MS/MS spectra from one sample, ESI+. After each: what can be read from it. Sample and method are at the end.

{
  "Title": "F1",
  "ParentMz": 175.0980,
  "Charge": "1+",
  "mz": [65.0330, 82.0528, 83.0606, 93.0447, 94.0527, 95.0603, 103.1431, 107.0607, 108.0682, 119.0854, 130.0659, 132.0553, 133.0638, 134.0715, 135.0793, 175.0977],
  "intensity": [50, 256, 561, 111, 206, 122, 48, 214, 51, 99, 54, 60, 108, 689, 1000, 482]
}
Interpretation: The ion is C9H11N4+. Confidence 1.00. tR 30 s.
Peak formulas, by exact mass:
- 83.0606 C4H7N2+ (C5H4N2 lost)
- 93.0447 C5H5N2+ (C4H6N2 lost)
- 94.0527 C5H6N2+•
- 95.0603 C5H7N2+ (C4H4N2 lost)
- 107.0607 C6H7N2+ (C3H4N2 lost)
- 132.0553 C7H6N3+ (C2H5N lost)
- 133.0638 C7H7N3+•
- 134.0715 C7H8N3+ (C2H3N lost)
- 175.0977 precursor

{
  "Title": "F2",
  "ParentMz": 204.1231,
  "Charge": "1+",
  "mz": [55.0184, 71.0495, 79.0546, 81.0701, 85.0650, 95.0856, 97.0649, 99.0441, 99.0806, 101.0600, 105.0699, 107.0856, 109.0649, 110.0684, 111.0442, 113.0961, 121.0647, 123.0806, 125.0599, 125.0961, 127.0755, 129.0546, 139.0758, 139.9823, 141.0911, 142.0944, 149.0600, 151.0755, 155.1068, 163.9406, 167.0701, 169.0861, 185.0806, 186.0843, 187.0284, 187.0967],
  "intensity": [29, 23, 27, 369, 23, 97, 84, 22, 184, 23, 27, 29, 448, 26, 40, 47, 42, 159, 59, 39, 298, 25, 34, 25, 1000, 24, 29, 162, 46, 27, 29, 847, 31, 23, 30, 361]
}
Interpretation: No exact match. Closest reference: gamma-Octanolactone, CCCCC1CCC(=O)O1 ([M+NH4]+ 160.1332), shifted by +43.9898 (+CO2). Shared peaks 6, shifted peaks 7. That gives C9H14O4 ([M+NH4]+). The formula is firmer than the structure. tR 48 s.
Peak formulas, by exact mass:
- 55.0184 C3H3O+ (C6H15NO3 lost)
- 79.0546 C6H7+ (C3H11NO4 lost)
- 81.0701 C6H9+ (C3H9NO4 lost)
- 85.0650 C5H9O+ (C4H9NO3 lost)
- 99.0441 C5H7O2+ (C4H11NO2 lost)
- 107.0856 C8H11+ (CH7NO4 lost)
- 111.0442 C6H7O2+ (C3H11NO2 lost)
- 125.0599 C7H9O2+ (C2H9NO2 lost)
- 127.0755 C7H11O2+ (C2H7NO2 lost)
- 129.0546 C6H9O3+ (C3H9NO lost)
- 141.0911 C8H13O2+ (CH5NO2 lost)
- 151.0755 C9H11O2+ (2 H2O + NH3 lost)
- 169.0861 C9H13O3+ (H2O + NH3 lost)
- 187.0967 C9H15O4+ (NH3 lost)

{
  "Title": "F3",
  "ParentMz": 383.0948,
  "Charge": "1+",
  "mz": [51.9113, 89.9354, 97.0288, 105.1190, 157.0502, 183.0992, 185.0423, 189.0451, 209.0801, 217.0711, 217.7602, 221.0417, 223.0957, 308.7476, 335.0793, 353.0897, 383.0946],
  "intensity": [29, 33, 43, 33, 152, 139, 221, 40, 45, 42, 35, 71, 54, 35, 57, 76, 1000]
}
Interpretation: C15H20NaO10+; most likely C15H20O10 as [M+Na]+. No structure assigned. Confidence 0.95. tR 51 s.
Peak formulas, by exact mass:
- 97.0288 C5H5O2+
- 157.0502 C7H9O4+
- 183.0992 C8H16NaO3+ (C7H4O7 lost)
- 185.0423 C6H10NaO5+ (C9H10O5 lost)
- 209.0801 C11H13O4+ (C4H7NaO6 lost)
- 217.0711 C9H13O6+ (C6H7NaO4 lost)
- 221.0417 C9H10NaO5+ (C6H10O5 lost)
- 223.0957 C12H15O4+ (C3H5NaO6 lost)
- 383.0946 precursor

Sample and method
Sample origin: Homo sapiens
Instrument: Q Exactive
Study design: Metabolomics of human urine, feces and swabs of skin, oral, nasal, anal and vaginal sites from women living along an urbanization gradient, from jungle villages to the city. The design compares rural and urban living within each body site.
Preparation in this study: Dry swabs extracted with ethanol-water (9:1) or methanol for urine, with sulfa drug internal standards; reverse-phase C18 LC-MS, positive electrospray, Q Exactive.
Extract: ethanol-water (9:1)
Method: C18 positive ESI, Q Exactive
Material: arm skin
Clinical group: healthy
Data set: Amerindians UrbanizationGradient
Keywords: feces, urine, skin, urban
